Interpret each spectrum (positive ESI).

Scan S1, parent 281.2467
	pic 57.070 intensité 0.328 "C4H9+"
	pic 69.070 intensité 0.894 "C5H9+"
	pic 81.070 intensité 0.495 "C6H9+"
	pic 83.085 intensité 0.903 "C6H11+ (loss of C12H22O2)"
	pic 95.085 intensité 0.577 "C7H11+ (loss of C11H22O2)"
	pic 97.101 intensité 1.000 "C7H13+ (loss of C11H20O2)"
	pic 109.101 intensité 0.423 "C8H13+ (loss of C10H20O2)"
	pic 111.117 intensité 0.529 "C8H15+ (loss of C10H18O2)"
	pic 133.101 intensité 0.339 "C10H13+ (loss of C8H20O2)"
	pic 147.116 intensité 0.274 "C11H15+ (loss of C7H18O2)"
	pic 229.904 intensité 0.337
	pic 245.226 intensité 0.972 "C18H29+ (loss of 2 H2O)"
	pic 257.876 intensité 0.565
	pic 263.236 intensité 0.775 "C18H31O+ (loss of H2O)"
-> Ion formula C18H33O2+; adduct and structure open. Retention time: 0.2 min.

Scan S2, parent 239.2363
	pic 55.054 intensité 0.093 "C4H7+ (loss of C12H24O)"
	pic 57.070 intensité 1.000 "C4H9+ (loss of C12H22O)"
	pic 67.054 intensité 0.271 "C5H7+ (loss of C11H24O)"
	pic 69.070 intensité 0.218 "C5H9+ (loss of C11H22O)"
	pic 71.085 intensité 0.708 "C5H11+ (loss of C11H20O)"
	pic 81.070 intensité 0.376 "C6H9+ (loss of C10H22O)"
	pic 83.085 intensité 0.265 "C6H11+ (loss of C10H20O)"
	pic 85.101 intensité 0.409 "C6H13+ (loss of C10H18O)"
	pic 90.976 intensité 0.382
	pic 95.085 intensité 0.600 "C7H11+ (loss of C9H20O)"
	pic 97.101 intensité 0.145 "C7H13+ (loss of C9H18O)"
	pic 109.101 intensité 0.240 "C8H13+ (loss of C8H18O)"
	pic 198.112 intensité 0.250
	pic 221.080 intensité 0.108
-> Ion formula C16H31O+; adduct and structure open. Likely class: Fatty Acyls. Retention time: 0.2 min.

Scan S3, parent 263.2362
	pic 67.054 intensité 0.425 "C5H7+ (loss of C13H24O)"
	pic 81.070 intensité 0.779 "C6H9+ (loss of C12H22O)"
	pic 95.085 intensité 0.814 "C7H11+ (loss of C11H20O)"
	pic 109.101 intensité 0.601 "C8H13+ (loss of C10H18O)"
	pic 119.085 intensité 0.221 "C9H11+ (loss of C9H20O)"
	pic 121.101 intensité 0.257
	pic 123.116 intensité 0.305
	pic 133.101 intensité 0.316 "C10H13+ (loss of C8H18O)"
	pic 147.116 intensité 0.244 "C11H15+ (loss of C7H16O)"
	pic 161.132 intensité 0.229 "C12H17+ (loss of C6H14O)"
	pic 217.049 intensité 0.330
	pic 219.064 intensité 0.205
	pic 245.226 intensité 0.676 "C18H29+ (loss of H2O)"
	pic 263.236 intensité 1.000 "C18H31O+ (precursor)"
-> Ion formula C18H31O+; adduct and structure open. Likely class: Fatty Acyls. Retention time: 0.2 min.

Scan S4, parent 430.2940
	pic 161.132 intensité 0.109 "C12H17+"
	pic 163.147 intensité 0.069 "C12H19+"
	pic 170.117 intensité 0.305 "C9H16NO2+"
	pic 182.117 intensité 0.266 "C10H16NO2+"
	pic 196.133 intensité 0.089 "C11H18NO2+"
	pic 213.163 intensité 0.064 "C16H21+"
	pic 214.107 intensité 1.000 "C10H16NO4+"
	pic 316.225 intensité 0.085 "C20H30NO2+ (loss of C6H10O2)"
	pic 340.226 intensité 0.121 "C22H30NO2+ (loss of C4H10O2)"
	pic 358.236 intensité 0.105 "C22H32NO3+ (loss of C4H8O)"
	pic 394.273 intensité 0.161 "C26H36NO2+ (loss of 2 H2O)"
	pic 412.283 intensité 0.709 "C26H38NO3+ (loss of H2O)"
	pic 413.286 intensité 0.114
	pic 430.294 intensité 0.108 "C26H40NO4+ (precursor)"
-> [M+H]+ of C26H39NO4; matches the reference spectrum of CCC(C)c1c(O)c(C(=O)C2C3C(C)CC(C)CC3C=CC2C2(C)OC2C)c(O)n1C. Retention time: 0.2 min.

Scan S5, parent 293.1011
	pic 102.091 intensité 0.213
	pic 123.055 intensité 0.415
	pic 123.116 intensité 0.173
	pic 125.059 intensité 0.217 "C7H9O2+ (loss of C8H8O4)"
	pic 139.039 intensité 0.161 "C7H7O3+ (loss of C8H10O3)"
	pic 141.054 intensité 0.155 "C7H9O3+ (loss of C8H8O3)"
	pic 143.094 intensité 0.115
	pic 153.054 intensité 0.188 "C8H9O3+ (loss of C7H8O3)"
	pic 193.138 intensité 0.292
	pic 202.059 intensité 0.151
	pic 202.107 intensité 0.289
	pic 229.085 intensité 0.235 "C14H13O3+ (loss of CH2O2 + H2O)"
	pic 257.080 intensité 1.000 "C15H13O4+ (loss of 2 H2O)"
	pic 275.091 intensité 0.316 "C15H15O5+ (loss of H2O)"
-> Ion C15H17O6+, likely [M+H]+ of C15H16O6; structure open. Retention time: 0.3 min.
Possible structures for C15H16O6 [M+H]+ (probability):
Altenuene, COc1cc(O)c2c(c1)C1=CC(O)C(O)CC1(C)OC2=O (14%)
something else (86%)

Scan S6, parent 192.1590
	pic 59.049 intensité 0.041 "C3H7O+ (loss of C6H15NO2)"
	pic 81.070 intensité 0.017 "C6H9+ (loss of C3H13NO3)"
	pic 98.096 intensité 0.189 "C6H12N+ (loss of C3H10O3)"
	pic 114.091 intensité 0.022 "C6H12NO+ (loss of C3H10O2)"
	pic 116.107 intensité 0.089 "C6H14NO+ (loss of C3H8O2)"
	pic 134.117 intensité 0.015
	pic 138.127 intensité 0.015 "C9H16N+ (loss of 3 H2O)"
	pic 156.138 intensité 0.165 "C9H18NO+ (loss of 2 H2O)"
	pic 174.148 intensité 0.678 "C9H20NO2+ (loss of H2O)"
	pic 175.152 intensité 0.039
	pic 192.159 intensité 1.000 "C9H22NO3+ (precursor)"
-> Neutral formula C9H21NO3 ([M+H]+); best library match Triisopropanolamine, SMILES C(C)(O)CN(CC(C)O)CC(C)O. Retention time: 0.3 min.

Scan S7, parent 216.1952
	pic 57.070 intensité 0.009
	pic 74.096 intensité 0.020 "C4H12N+ (loss of C8H14O2)"
	pic 76.076 intensité 0.219 "C3H10NO+ (loss of C9H16O)"
	pic 84.080 intensité 0.009
	pic 85.064 intensité 0.023 "C5H9O+ (loss of C7H17NO)"
	pic 116.107 intensité 0.405 "C6H14NO+ (loss of C6H12O)"
	pic 117.110 intensité 0.014
	pic 123.116 intensité 0.020
	pic 139.072 intensité 0.036
	pic 140.077 intensité 0.011
	pic 151.072 intensité 0.035
	pic 152.077 intensité 0.013
	pic 160.133 intensité 0.013
	pic 216.195 intensité 1.000 "C12H26NO2+ (precursor)"
-> Ion C12H26NO2+, likely [M+H]+ of C12H25NO2; structure open. Retention time: 0.3 min.
Possible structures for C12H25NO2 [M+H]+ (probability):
1-(2-hydroxypropyl)-2,2,6,6-tetramethylpiperidin-4-ol, CC(O)CN1C(C)(C)CC(O)CC1(C)C (30%)
1-(3-hydroxypropyl)-2,2,6,6-tetramethylpiperidin-4-ol, CC1(C)CC(O)CC(C)(C)N1CCCO (in silico) (8%)
1-(2-methoxyethyl)-2,2,6,6-tetramethylpiperidin-4-ol, COCCN1C(C)(C)CC(O)CC1(C)C (4%)
something else (58%)

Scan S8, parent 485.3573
	pic 84.081 intensité 0.052 "C5H10N+"
	pic 102.091 intensité 1.000 "C5H12NO+"
	pic 123.116 intensité 0.111
	pic 128.106 intensité 0.098 "C7H14NO+"
	pic 184.169 intensité 0.754 "C11H22NO+"
	pic 201.772 intensité 0.028
	pic 202.107 intensité 0.031
	pic 239.044 intensité 0.045
	pic 302.196 intensité 0.058 "C15H28NO5+ (loss of C11H21NO)"
	pic 303.013 intensité 0.192
	pic 304.994 intensité 0.048
	pic 385.267 intensité 0.035
	pic 485.357 intensité 0.427 "C26H49N2O6+ (precursor)"
-> Ion C26H49N2O6+, likely [M+H]+ of C26H48N2O6; structure open. Likely class: Piperidines. Retention time: 0.3 min.
Possible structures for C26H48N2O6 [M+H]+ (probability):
CC1(C)CC(OC(=O)CCC(=O)OC2CC(C)(C)N(CCO)C(C)(C)C2)CC(C)(C)N1CCO (49%)
CCON1C(C)(C)CC(OC(=O)CCC(=O)OC2CC(C)(C)N(OCC)C(C)(C)C2)CC1(C)C (5%)
something else (46%)

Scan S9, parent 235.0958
	pic 159.116 intensité 0.105
	pic 161.096 intensité 0.206 "C11H13O+ (loss of C2H2O3)"
	pic 174.067 intensité 0.098
	pic 175.075 intensité 0.331 "C11H11O2+ (loss of C2H4O2)"
	pic 175.111 intensité 0.104
	pic 185.059 intensité 0.171 "C12H9O2+ (loss of CH6O2)"
	pic 189.091 intensité 0.373 "C12H13O2+ (loss of CH2O2)"
	pic 191.070 intensité 0.282 "C11H11O3+ (loss of C2H4O)"
	pic 193.049 intensité 0.145 "C10H9O4+ (loss of C3H6)"
	pic 193.930 intensité 0.154
	pic 207.064 intensité 0.166 "C11H11O4+ (loss of C2H4)"
	pic 211.940 intensité 0.195
	pic 217.085 intensité 1.000 "C13H13O3+ (loss of H2O)"
	pic 235.096 intensité 0.722 "C13H15O4+ (precursor)"
-> Ion C13H15O4+, likely [M+H]+ of C13H14O4; structure open. Retention time: 0.3 min.

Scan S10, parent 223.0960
	pic 58.065 intensité 0.176
	pic 111.044 intensité 0.427 "C6H7O2+ (loss of C6H8O2)"
	pic 113.963 intensité 0.159
	pic 119.049 intensité 0.177 "C8H7O+ (loss of C4H8O3)"
	pic 141.958 intensité 0.170
	pic 145.064 intensité 0.150 "C10H9O+ (loss of C2H6O3)"
	pic 149.023 intensité 0.337 "C8H5O3+ (loss of C4H10O)"
	pic 155.974 intensité 0.127
	pic 159.969 intensité 0.296
	pic 178.122 intensité 0.183
	pic 181.085 intensité 1.000 "C10H13O3+ (loss of C2H2O)"
	pic 200.972 intensité 0.131
	pic 205.085 intensité 0.258 "C12H13O3+ (loss of H2O)"
	pic 223.095 intensité 0.840 "C12H15O4+ (precursor)"
-> Ion C12H15O4+, likely [M+H]+ of C12H14O4; structure open. Retention time: 0.4 min.

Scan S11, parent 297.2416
	pic 67.054 intensité 0.607 "C5H7+"
	pic 69.070 intensité 0.417 "C5H9+"
	pic 71.085 intensité 0.629 "C5H11+"
	pic 81.070 intensité 0.802 "C6H9+"
	pic 95.085 intensité 1.000 "C7H11+"
	pic 99.080 intensité 0.565 "C6H11O+ (loss of C12H22O2)"
	pic 107.085 intensité 0.354 "C8H11+ (loss of C10H22O3)"
	pic 109.101 intensité 0.530 "C8H13+ (loss of C10H20O3)"
	pic 121.100 intensité 0.323
	pic 135.117 intensité 0.314 "C10H15+ (loss of C8H18O3)"
	pic 136.062 intensité 0.333
	pic 136.075 intensité 0.646
	pic 179.013 intensité 0.347
	pic 279.231 intensité 0.858 "C18H31O2+ (loss of H2O)"
-> Ion formula C18H33O3+; adduct and structure open. Retention time: 0.4 min.

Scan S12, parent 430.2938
	pic 119.085 intensité 0.058 "C9H11+"
	pic 161.132 intensité 0.109 "C12H17+"
	pic 170.117 intensité 0.274 "C9H16NO2+"
	pic 182.117 intensité 0.260 "C10H16NO2+"
	pic 196.096 intensité 0.080 "C10H14NO3+"
	pic 196.133 intensité 0.066 "C11H18NO2+"
	pic 214.107 intensité 1.000 "C10H16NO4+"
	pic 225.164 intensité 0.056 "C17H21+"
	pic 340.226 intensité 0.100 "C22H30NO2+ (loss of C4H10O2)"
	pic 358.236 intensité 0.075 "C22H32NO3+ (loss of C4H8O)"
	pic 394.272 intensité 0.088 "C26H36NO2+ (loss of 2 H2O)"
	pic 412.283 intensité 0.469 "C26H38NO3+ (loss of H2O)"
	pic 413.285 intensité 0.087
	pic 430.292 intensité 0.056 "C26H40NO4+ (precursor)"
-> C26H39NO4, [M+H]+, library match (level 2). SMILES CCC(C)c1c(O)c(C(=O)C2C3C(C)CC(C)CC3C=CC2C2(C)OC2C)c(O)n1C. Retention time: 0.4 min.

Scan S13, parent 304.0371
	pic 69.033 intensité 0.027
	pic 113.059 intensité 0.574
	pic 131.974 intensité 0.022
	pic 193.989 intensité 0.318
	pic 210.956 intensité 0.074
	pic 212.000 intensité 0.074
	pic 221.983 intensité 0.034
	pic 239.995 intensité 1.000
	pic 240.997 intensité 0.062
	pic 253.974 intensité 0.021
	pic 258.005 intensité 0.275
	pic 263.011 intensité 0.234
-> Unassigned. Retention time: 0.5 min.

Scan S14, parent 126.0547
	pic 79.054 intensité 0.010
	pic 80.049 intensité 0.044 "C5H6N+ (loss of CH2O2)"
	pic 81.033 intensité 0.053 "C5H5O+ (loss of CH3NO)"
	pic 81.070 intensité 0.018
	pic 82.052 intensité 0.009
	pic 84.044 intensité 0.018 "C4H6NO+ (loss of C2H2O)"
	pic 84.959 intensité 0.030
	pic 85.051 intensité 0.018
	pic 97.076 intensité 0.016
	pic 98.060 intensité 0.026 "C5H8NO+ (loss of CO)"
	pic 108.044 intensité 0.245 "C6H6NO+ (loss of H2O)"
	pic 109.028 intensité 0.137 "C6H5O2+ (loss of NH3)"
	pic 110.023 intensité 0.031 "C5H4NO2+ (loss of CH4)"
	pic 126.055 intensité 1.000 "C6H8NO2+ (precursor)"
-> Ion formula C6H8NO2+; adduct and structure open. Retention time: 0.6 min.

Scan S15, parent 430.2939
	pic 161.132 intensité 0.092 "C12H17+"
	pic 163.148 intensité 0.060 "C12H19+"
	pic 170.117 intensité 0.274 "C9H16NO2+"
	pic 182.117 intensité 0.230 "C10H16NO2+"
	pic 196.096 intensité 0.059 "C10H14NO3+"
	pic 196.133 intensité 0.075 "C11H18NO2+"
	pic 214.107 intensité 1.000 "C10H16NO4+"
	pic 215.110 intensité 0.070
	pic 340.226 intensité 0.133 "C22H30NO2+ (loss of C4H10O2)"
	pic 358.237 intensité 0.098 "C22H32NO3+ (loss of C4H8O)"
	pic 394.273 intensité 0.110 "C26H36NO2+ (loss of 2 H2O)"
	pic 412.283 intensité 0.579 "C26H38NO3+ (loss of H2O)"
	pic 413.287 intensité 0.114
	pic 430.292 intensité 0.068 "C26H40NO4+ (precursor)"
-> [M+H]+ of C26H39NO4; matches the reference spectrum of Oc1c(C(=O)C2C3C(C)CC(C)CC3C=CC2C2(C)OC2C)c(O)c(C(C)CC)n1C. Retention time: 0.6 min.

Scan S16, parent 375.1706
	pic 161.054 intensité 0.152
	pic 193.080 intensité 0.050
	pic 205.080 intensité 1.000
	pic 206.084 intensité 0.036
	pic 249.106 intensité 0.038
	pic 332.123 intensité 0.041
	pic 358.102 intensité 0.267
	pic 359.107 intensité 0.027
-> No annotation. Retention time: 0.6 min.

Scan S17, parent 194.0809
	pic 81.070 intensité 0.370 "C6H9+ (loss of C4H3NO3)"
	pic 105.070 intensité 0.080 "C8H9+ (loss of C2H3NO3)"
	pic 109.065 intensité 0.398 "C7H9O+ (loss of C3H3NO2)"
	pic 112.075 intensité 0.063 "C6H10NO+ (loss of C4H2O2)"
	pic 113.963 intensité 0.113
	pic 122.096 intensité 0.060 "C8H12N+ (loss of C2O3)"
	pic 131.974 intensité 0.072
	pic 133.064 intensité 0.121 "C9H9O+ (loss of CH3NO2)"
	pic 137.059 intensité 1.000 "C8H9O2+ (loss of C2H3NO)"
	pic 150.091 intensité 0.106 "C9H12NO+ (loss of CO2)"
	pic 151.075 intensité 0.123 "C9H11O2+ (loss of HNCO)"
	pic 178.085 intensité 0.309
	pic 178.097 intensité 0.118
	pic 179.069 intensité 0.059
-> Ion formula C10H12NO3+; adduct and structure open. Retention time: 0.6 min.

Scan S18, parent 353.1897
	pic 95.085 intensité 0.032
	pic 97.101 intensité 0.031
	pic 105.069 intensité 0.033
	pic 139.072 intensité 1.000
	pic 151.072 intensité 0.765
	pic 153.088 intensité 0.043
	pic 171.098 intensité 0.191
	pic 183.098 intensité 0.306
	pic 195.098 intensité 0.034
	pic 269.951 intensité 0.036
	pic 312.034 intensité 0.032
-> Unassigned. Retention time: 0.7 min.

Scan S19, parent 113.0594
	pic 67.054 intensité 0.136 "C5H7+ (loss of CH2O2)"
	pic 68.049 intensité 0.200
	pic 69.033 intensité 0.624 "C4H5O+ (loss of C2H4O)"
	pic 69.070 intensité 0.048 "C5H9+ (loss of CO2)"
	pic 70.029 intensité 0.160
	pic 71.049 intensité 0.096 "C4H7O+ (loss of C2H2O)"
	pic 72.937 intensité 0.109
	pic 79.054 intensité 0.044
	pic 85.065 intensité 0.045 "C5H9O+ (loss of CO)"
	pic 90.948 intensité 0.072
	pic 95.049 intensité 0.089 "C6H7O+ (loss of H2O)"
	pic 96.008 intensité 0.101
	pic 96.080 intensité 0.076
	pic 113.059 intensité 1.000 "C6H9O2+ (precursor)"
-> Ion formula C6H9O2+; adduct and structure open. Retention time: 0.7 min.
Possible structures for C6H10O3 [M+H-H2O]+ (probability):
(Hydroxyethyl)methacrylate, C=C(C)C(=O)OCCO (14%)
something else (86%)

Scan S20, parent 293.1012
	pic 105.070 intensité 0.037
	pic 136.062 intensité 0.196
	pic 201.090 intensité 0.083 "C13H13O2+ (loss of C2H4O4)"
	pic 211.076 intensité 0.041
	pic 213.090 intensité 0.069 "C14H13O2+ (loss of CH4O4)"
	pic 224.000 intensité 0.051
	pic 224.023 intensité 0.087
	pic 229.086 intensité 0.265 "C14H13O3+ (loss of CH2O2 + H2O)"
	pic 231.101 intensité 0.046 "C14H15O3+ (loss of CH2O3)"
	pic 239.070 intensité 0.075 "C15H11O3+ (loss of 3 H2O)"
	pic 242.033 intensité 0.228
	pic 257.080 intensité 1.000 "C15H13O4+ (loss of 2 H2O)"
	pic 258.084 intensité 0.080
	pic 275.091 intensité 0.289 "C15H15O5+ (loss of H2O)"
-> Level 3: C15H16O6 | [M+H]+ | Altenuene or isomer | COc1cc(O)c2c(c1)C1=CC(O)C(O)CC1(C)OC2=O. Retention time: 0.7 min.

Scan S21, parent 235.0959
	pic 135.091 intensité 0.176
	pic 144.065 intensité 0.188
	pic 159.116 intensité 0.150
	pic 161.096 intensité 0.261 "C11H13O+ (loss of C2H2O3)"
	pic 172.096 intensité 0.490
	pic 175.075 intensité 0.373 "C11H11O2+ (loss of C2H4O2)"
	pic 175.111 intensité 0.174
	pic 185.059 intensité 0.173 "C12H9O2+ (loss of CH6O2)"
	pic 189.091 intensité 0.412 "C12H13O2+ (loss of CH2O2)"
	pic 191.070 intensité 0.331 "C11H11O3+ (loss of C2H4O)"
	pic 193.049 intensité 0.197 "C10H9O4+ (loss of C3H6)"
	pic 207.064 intensité 0.178 "C11H11O4+ (loss of C2H4)"
	pic 217.085 intensité 1.000 "C13H13O3+ (loss of H2O)"
	pic 235.096 intensité 0.627 "C13H15O4+ (precursor)"
-> Ion C13H15O4+, likely [M+H]+ of C13H14O4; structure open. Retention time: 0.7 min.

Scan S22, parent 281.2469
	pic 55.054 intensité 0.336 "C4H7+"
	pic 57.070 intensité 0.403 "C4H9+"
	pic 67.054 intensité 0.337 "C5H7+"
	pic 69.070 intensité 0.987 "C5H9+"
	pic 81.070 intensité 0.667 "C6H9+"
	pic 83.085 intensité 0.824 "C6H11+ (loss of C12H22O2)"
	pic 95.085 intensité 0.715 "C7H11+ (loss of C11H22O2)"
	pic 97.101 intensité 1.000 "C7H13+ (loss of C11H20O2)"
	pic 109.101 intensité 0.452 "C8H13+ (loss of C10H20O2)"
	pic 111.117 intensité 0.422 "C8H15+ (loss of C10H18O2)"
	pic 133.101 intensité 0.405 "C10H13+ (loss of C8H20O2)"
	pic 172.096 intensité 0.509
	pic 245.226 intensité 0.536 "C18H29+ (loss of 2 H2O)"
	pic 263.236 intensité 0.422 "C18H31O+ (loss of H2O)"
-> Ion formula C18H33O2+; adduct and structure open. Likely class: Fatty Acyls. Retention time: 0.7 min.

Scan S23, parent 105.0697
	pic 53.039 intensité 0.020 "C4H5+ (loss of C4H4)"
	pic 79.054 intensité 0.199 "C6H7+ (loss of C2H2)"
	pic 80.057 intensité 0.009
	pic 95.049 intensité 0.062
	pic 103.054 intensité 0.155
	pic 105.070 intensité 1.000 "C8H9+ (precursor)"
-> Ion formula C8H9+; adduct and structure open. Retention time: 0.8 min.

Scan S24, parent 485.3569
	pic 84.080 intensité 0.088 "C5H10N+"
	pic 102.091 intensité 0.816 "C5H12NO+"
	pic 123.116 intensité 0.053
	pic 128.107 intensité 0.078 "C7H14NO+"
	pic 162.076 intensité 0.024
	pic 184.169 intensité 0.702 "C11H22NO+"
	pic 185.173 intensité 0.034
	pic 202.106 intensité 0.084 "C9H16NO4+"
	pic 236.204 intensité 0.024
	pic 302.196 intensité 0.087 "C15H28NO5+ (loss of C11H21NO)"
	pic 385.269 intensité 0.111 "C20H37N2O5+ (loss of C6H12O)"
	pic 392.149 intensité 0.023
	pic 426.013 intensité 0.023
	pic 485.357 intensité 1.000 "C26H49N2O6+ (precursor)"
-> Ion C26H49N2O6+, likely [M+H]+ of C26H48N2O6; structure open. Likely class: Piperidines. Retention time: 0.8 min.
Possible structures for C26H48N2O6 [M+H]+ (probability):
CC1(C)CC(OC(=O)CCC(=O)OC2CC(C)(C)N(CCO)C(C)(C)C2)CC(C)(C)N1CCO (49%)
CCON1C(C)(C)CC(OC(=O)CCC(=O)OC2CC(C)(C)N(OCC)C(C)(C)C2)CC1(C)C (5%)
something else (46%)

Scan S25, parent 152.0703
	pic 79.054 intensité 0.089 "C6H7+ (loss of C2H3NO2)"
	pic 83.049 intensité 0.070 "C5H7O+ (loss of C3H3NO)"
	pic 93.070 intensité 0.065 "C7H9+ (loss of CHNO2)"
	pic 107.049 intensité 0.112 "C7H7O+ (loss of CH3NO)"
	pic 107.085 intensité 0.091
	pic 110.060 intensité 1.000 "C6H8NO+ (loss of C2H2O)"
	pic 111.044 intensité 0.099 "C6H7O2+ (loss of C2H3N)"
	pic 111.968 intensité 0.108
	pic 125.059 intensité 0.103 "C7H9O2+ (loss of HCN)"
	pic 129.978 intensité 0.072
	pic 135.044 intensité 0.119 "C8H7O2+ (loss of NH3)"
	pic 135.080 intensité 0.064
	pic 136.039 intensité 0.184 "C7H6NO2+ (loss of CH4)"
	pic 152.070 intensité 0.426 "C8H10NO2+ (precursor)"
-> Ion formula C8H10NO2+; adduct and structure open. Retention time: 0.9 min.

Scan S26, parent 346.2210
	pic 62.060 intensité 0.055 "C2H8NO+"
	pic 81.070 intensité 0.075 "C6H9+"
	pic 84.081 intensité 0.036
	pic 102.091 intensité 1.000 "C5H12NO+"
	pic 103.095 intensité 0.030
	pic 123.116 intensité 0.199
	pic 128.106 intensité 0.024
	pic 139.084 intensité 0.081
	pic 145.049 intensité 0.041 "C6H9O4+"
	pic 246.132 intensité 0.041 "C11H20NO5+ (loss of C6H12O)"
	pic 346.221 intensité 0.392 "C17H32NO6+ (precursor)"
-> Ion C17H32NO6+, likely [M+H]+ of C17H31NO6; structure open. Retention time: 0.9 min.
Possible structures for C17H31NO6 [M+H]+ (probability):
CC1(C)CC(OC(=O)CCC(=O)OCCO)CC(C)(C)N1CCO (in silico) (16%)
CC1(C)CC(OCCOC(=O)CCC(=O)O)CC(C)(C)N1CCO (in silico) (5%)
something else (79%)

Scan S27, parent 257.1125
	pic 70.029 intensité 0.067 "C3H4NO+ (loss of C8H13NO4)"
	pic 100.075 intensité 1.000 "C5H10NO+ (loss of C6H7NO4)"
	pic 112.039 intensité 0.114 "C5H6NO2+ (loss of C6H11NO3)"
	pic 130.065 intensité 0.059 "C9H8N+ (loss of C2H9NO5)"
	pic 152.070 intensité 0.043 "C8H10NO2+ (loss of C3H7NO3)"
	pic 156.011 intensité 0.147
	pic 178.041 intensité 0.064
	pic 179.081 intensité 0.057 "C9H11N2O2+ (loss of C2H6O3)"
	pic 180.065 intensité 0.136 "C9H10NO3+ (loss of C2H7NO2)"
	pic 194.026 intensité 0.045
	pic 197.092 intensité 0.067 "C9H13N2O3+ (loss of C2H4O2)"
	pic 198.021 intensité 0.063
	pic 211.107 intensité 0.090 "C10H15N2O3+ (loss of CH2O2)"
	pic 239.102 intensité 0.089 "C11H15N2O4+ (loss of H2O)"
-> Ion C11H17N2O5+, likely [M+H]+ of C11H16N2O5; structure open. Retention time: 0.9 min.
Possible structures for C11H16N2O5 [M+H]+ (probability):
CC(=O)NC(CC(=O)O)C(=O)N1CCCC1C=O (in silico) (10%)
something else (90%)

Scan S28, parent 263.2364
	pic 67.054 intensité 0.365 "C5H7+ (loss of C13H24O)"
	pic 81.070 intensité 0.729 "C6H9+ (loss of C12H22O)"
	pic 95.085 intensité 0.738 "C7H11+ (loss of C11H20O)"
	pic 107.085 intensité 0.229 "C8H11+ (loss of C10H20O)"
	pic 109.101 intensité 0.478 "C8H13+ (loss of C10H18O)"
	pic 119.085 intensité 0.207 "C9H11+ (loss of C9H20O)"
	pic 121.101 intensité 0.241
	pic 123.116 intensité 0.298
	pic 133.101 intensité 0.283 "C10H13+ (loss of C8H18O)"
	pic 147.116 intensité 0.258 "C11H15+ (loss of C7H16O)"
	pic 217.050 intensité 0.283
	pic 245.080 intensité 0.190
	pic 245.226 intensité 0.676 "C18H29+ (loss of H2O)"
	pic 263.236 intensité 1.000 "C18H31O+ (precursor)"
-> Ion formula C18H31O+; adduct and structure open. Retention time: 0.9 min.

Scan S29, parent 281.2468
	pic 55.054 intensité 0.336 "C4H7+"
	pic 57.070 intensité 0.339 "C4H9+"
	pic 69.070 intensité 1.000 "C5H9+"
	pic 81.070 intensité 0.579 "C6H9+"
	pic 83.085 intensité 0.835 "C6H11+ (loss of C12H22O2)"
	pic 95.085 intensité 0.695 "C7H11+ (loss of C11H22O2)"
	pic 97.101 intensité 0.907 "C7H13+ (loss of C11H20O2)"
	pic 109.101 intensité 0.411 "C8H13+ (loss of C10H20O2)"
	pic 111.116 intensité 0.388 "C8H15+ (loss of C10H18O2)"
	pic 133.101 intensité 0.326 "C10H13+ (loss of C8H20O2)"
	pic 147.116 intensité 0.345 "C11H15+ (loss of C7H18O2)"
	pic 245.225 intensité 0.580 "C18H29+ (loss of 2 H2O)"
	pic 258.091 intensité 0.345
	pic 263.237 intensité 0.405 "C18H31O+ (loss of H2O)"
-> Ion formula C18H33O2+; adduct and structure open. Likely class: Fatty Acyls. Retention time: 0.9 min.

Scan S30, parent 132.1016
	pic 69.070 intensité 0.064 "C5H9+ (loss of CH5NO2)"
	pic 71.049 intensité 0.057 "C4H7O+ (loss of C2H7NO)"
	pic 72.081 intensité 0.060 "C4H10N+ (loss of C2H4O2)"
	pic 86.060 intensité 0.026
	pic 86.096 intensité 1.000 "C5H12N+ (loss of CH2O2)"
	pic 88.022 intensité 0.022
	pic 91.054 intensité 0.126
	pic 99.003 intensité 0.075
	pic 103.054 intensité 0.064
	pic 105.070 intensité 0.402
	pic 114.055 intensité 0.025
	pic 114.091 intensité 0.032
	pic 122.019 intensité 0.157
	pic 132.102 intensité 0.067 "C6H14NO2+ (precursor)"
-> Ion C6H14NO2+, likely [M+H]+ of C6H13NO2; structure open. Likely class: Carboxylic acids and derivatives. Retention time: 0.9 min.
Possible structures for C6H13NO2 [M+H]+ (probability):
Leucine, CC(C)CC(N)C(=O)O (15%)
Isoleucine, CCC(C)C(N)C(=O)O (4%)
Norleucine, CCCCC(N)C(=O)O (4%)
something else (77%)

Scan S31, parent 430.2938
	pic 161.132 intensité 0.110 "C12H17+"
	pic 170.117 intensité 0.276 "C9H16NO2+"
	pic 182.117 intensité 0.233 "C10H16NO2+"
	pic 196.096 intensité 0.078 "C10H14NO3+"
	pic 196.133 intensité 0.077 "C11H18NO2+"
	pic 214.107 intensité 1.000 "C10H16NO4+"
	pic 215.110 intensité 0.054
	pic 225.163 intensité 0.074 "C17H21+"
	pic 340.225 intensité 0.103 "C22H30NO2+ (loss of C4H10O2)"
	pic 358.236 intensité 0.073 "C22H32NO3+ (loss of C4H8O)"
	pic 394.274 intensité 0.090 "C26H36NO2+ (loss of 2 H2O)"
	pic 412.283 intensité 0.510 "C26H38NO3+ (loss of H2O)"
	pic 413.287 intensité 0.123
	pic 430.293 intensité 0.073 "C26H40NO4+ (precursor)"
-> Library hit: CCC(C)c1c(O)c(C(=O)C2C3C(C)CC(C)CC3C=CC2C2(C)OC2C)c(O)n1C; C26H39NO4; [M+H]+. Retention time: 1.0 min.

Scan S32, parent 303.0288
	pic 113.059 intensité 0.993 "C6H9O2+ (loss of C6H4Cl2N2O)"
	pic 118.065 intensité 0.330 "C8H8N+ (loss of C4H5Cl2NO3)"
	pic 130.065 intensité 0.330 "C9H8N+ (loss of C3H5Cl2NO3)"
	pic 146.060 intensité 0.356 "C9H8NO+ (loss of C3H5Cl2NO2)"
	pic 158.060 intensité 0.390 "C10H8NO+ (loss of C2H5Cl2NO2)"
	pic 162.078 intensité 0.194 "C9H10N2O+•"
	pic 163.086 intensité 0.327 "C9H11N2O+ (loss of C3H2Cl2O2)"
	pic 175.086 intensité 0.238 "C10H11N2O+ (loss of C2H2Cl2O2)"
	pic 176.070 intensité 0.169 "C10H10NO2+ (loss of C2H3Cl2NO)"
	pic 206.036 intensité 0.213 "C11H9ClNO+ (loss of CH4ClNO2)"
	pic 219.031 intensité 0.282 "C11H8ClN2O+ (loss of CH5ClO2)"
	pic 255.008 intensité 0.241 "C11H9Cl2N2O+ (loss of CH4O2)"
	pic 273.018 intensité 1.000 "C11H11Cl2N2O2+ (loss of CH2O)"
	pic 285.018 intensité 0.537 "C12H11Cl2N2O2+ (loss of H2O)"
-> Ion C12H13Cl2N2O3+, likely [M+H]+ of C12H12Cl2N2O3; structure open. Retention time: 1.0 min.

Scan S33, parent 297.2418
	pic 57.070 intensité 0.361 "C4H9+"
	pic 67.054 intensité 0.504 "C5H7+"
	pic 69.070 intensité 0.465 "C5H9+"
	pic 71.085 intensité 0.825 "C5H11+"
	pic 81.070 intensité 0.855 "C6H9+"
	pic 95.085 intensité 0.896 "C7H11+"
	pic 99.080 intensité 0.612 "C6H11O+ (loss of C12H22O2)"
	pic 107.085 intensité 0.363 "C8H11+ (loss of C10H22O3)"
	pic 109.101 intensité 0.592 "C8H13+ (loss of C10H20O3)"
	pic 121.101 intensité 0.430
	pic 208.096 intensité 0.694
	pic 232.927 intensité 0.504
	pic 279.156 intensité 0.829
	pic 279.231 intensité 1.000 "C18H31O2+ (loss of H2O)"
-> Ion formula C18H33O3+; adduct and structure open. Retention time: 1.0 min.

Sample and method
Source: Alternaria
MS platform: Q Exactive
Study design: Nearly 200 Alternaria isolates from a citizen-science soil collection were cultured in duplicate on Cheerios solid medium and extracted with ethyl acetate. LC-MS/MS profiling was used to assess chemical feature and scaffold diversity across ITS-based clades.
Material: fungal culture extract
Method: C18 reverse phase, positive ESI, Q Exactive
Extract: ethyl acetate
Time: 3 weeks
Project: Chemical and Genetic Fungal Diversity
